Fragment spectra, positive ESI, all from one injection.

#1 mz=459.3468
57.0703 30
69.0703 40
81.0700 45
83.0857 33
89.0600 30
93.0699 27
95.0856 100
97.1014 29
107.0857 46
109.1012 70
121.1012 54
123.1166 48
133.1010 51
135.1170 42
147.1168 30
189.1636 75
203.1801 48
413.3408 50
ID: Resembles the [M+H]+ spectrum of Ursolic acid (CC1CCC2(C(=O)O)CCC3(C)C(=CCC4C5(C)CCC(O)C(C)(C)C5CCC43C)C2C1C, m/z 457.3676); the precursor differs by +O -CH2. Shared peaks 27, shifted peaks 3. Ion C29H47O4+, neutral C29H46O4. Treat the relationship as a lead only. Retention 8.8 min.
Peak formulas, by exact mass: 57.0703 = C4H9+ | 69.0703 = C5H9+ | 81.0700 = C6H9+ | 83.0857 = C6H11+ | 93.0699 = C7H9+ | 95.0856 = C7H11+ | 97.1014 = C7H13+ | 107.0857 = C8H11+ | 109.1012 = C8H13+ | 121.1012 = C9H13+ | 123.1166 = C9H15+ | 133.1010 = C10H13+ | 135.1170 = C10H15+ | 147.1168 = C11H15+ | 189.1636 = C14H21+ | 203.1801 = C15H23+ | 413.3408 = C28H45O2+ (CH2O2 lost)

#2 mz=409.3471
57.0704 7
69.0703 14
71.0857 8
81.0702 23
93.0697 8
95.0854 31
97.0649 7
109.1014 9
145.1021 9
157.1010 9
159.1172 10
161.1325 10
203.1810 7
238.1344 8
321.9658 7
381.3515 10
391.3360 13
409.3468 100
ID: Best ion formula, uncertain: C29H45O+. Confidence 0.85. Retention 9.0 min.
Peak formulas, by exact mass: 57.0704 = C4H9+ | 69.0703 = C5H9+ | 71.0857 = C5H11+ | 81.0702 = C6H9+ | 93.0697 = C7H9+ | 95.0854 = C7H11+ | 97.0649 = C6H9O+ | 109.1014 = C8H13+ | 145.1021 = C11H13+ | 157.1010 = C12H13+ | 159.1172 = C12H15+ | 161.1325 = C12H17+ | 381.3515 = C28H45+ (CO lost) | 391.3360 = C29H43+ (H2O lost) | 409.3468 = C29H45O+ precursor

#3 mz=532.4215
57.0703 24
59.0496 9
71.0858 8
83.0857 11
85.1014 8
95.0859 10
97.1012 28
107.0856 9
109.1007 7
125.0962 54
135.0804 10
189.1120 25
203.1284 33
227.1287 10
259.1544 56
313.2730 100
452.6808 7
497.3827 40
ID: Likely formula C29H54O7 ([M+NH4]+, ion C29H58NO7+). Confidence 0.99. Retention 9.1 min.
Peak formulas, by exact mass: 57.0703 = C4H9+ | 59.0496 = C3H7O+ | 71.0858 = C5H11+ | 83.0857 = C6H11+ | 85.1014 = C6H13+ | 95.0859 = C7H11+ | 97.1012 = C7H13+ | 107.0856 = C8H11+ | 109.1007 = C8H13+ | 125.0962 = C8H13O+ | 135.0804 = C9H11O+ | 189.1120 = C9H17O4+ | 203.1284 = C10H19O4+ | 227.1287 = C12H19O4+ | 259.1544 = C13H23O5+ | 313.2730 = C19H37O3+ | 497.3827 = C29H53O6+ (H2O + NH3 lost)
Possible structures for C29H54O7 [M+NH4]+ (probability): CCCCCCCCCCCCCCCC(=O)OCC(CO)OC(=O)CCCCCCCC(=O)OC (in silico) (0.05) | CCCCCCCCCCCCCCCC(=O)OC(CO)COC(=O)CCCCCCCC(=O)OC (in silico) (0.05) | something else (0.90)

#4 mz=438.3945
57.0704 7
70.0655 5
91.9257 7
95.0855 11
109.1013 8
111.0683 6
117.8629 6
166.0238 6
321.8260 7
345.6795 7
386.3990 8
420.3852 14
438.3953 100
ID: Ion formula C27H52NO3+; adduct and structure open. Confidence 0.94. Retention 9.2 min.
Peak formulas, by exact mass: 57.0704 = C4H9+ | 70.0655 = C4H8N+ | 95.0855 = C7H11+ | 109.1013 = C8H13+ | 420.3852 = C27H50NO2+ (H2O lost) | 438.3953 = C27H52NO3+ precursor
Possible structures for C27H48O3 [M+NH4]+ (probability): Cholestane-3,5,6-triol, CC(C)CCCC(C)C1CCC2C3CC(O)C4(O)CC(O)CCC4(C)C3CCC12C (0.28) | something else (0.72)

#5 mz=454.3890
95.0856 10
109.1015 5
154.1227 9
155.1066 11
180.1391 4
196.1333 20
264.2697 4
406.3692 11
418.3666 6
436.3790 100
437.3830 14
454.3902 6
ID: Ion formula C27H52NO4+; adduct and structure open. Confidence 1.00. Retention 9.3 min.
Peak formulas, by exact mass: 95.0856 = C7H11+ | 109.1015 = C8H13+ | 154.1227 = C9H16NO+ | 155.1066 = C9H15O2+ | 180.1391 = C11H18NO+ | 196.1333 = C11H18NO2+ | 264.2697 = C18H34N+ | 406.3692 = C26H48NO2+ (CH4O2 lost) | 418.3666 = C27H48NO2+ (2 H2O lost) | 436.3790 = C27H50NO3+ (H2O lost) | 454.3902 = C27H52NO4+ precursor

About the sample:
Sample origin: Homo sapiens
Mass spectrometer: Q Exactive
This injection: method: C18 RP-UHPLC Q Exactive positive; extract: 50% ethanol; material: feces; swab type: S3
Dataset: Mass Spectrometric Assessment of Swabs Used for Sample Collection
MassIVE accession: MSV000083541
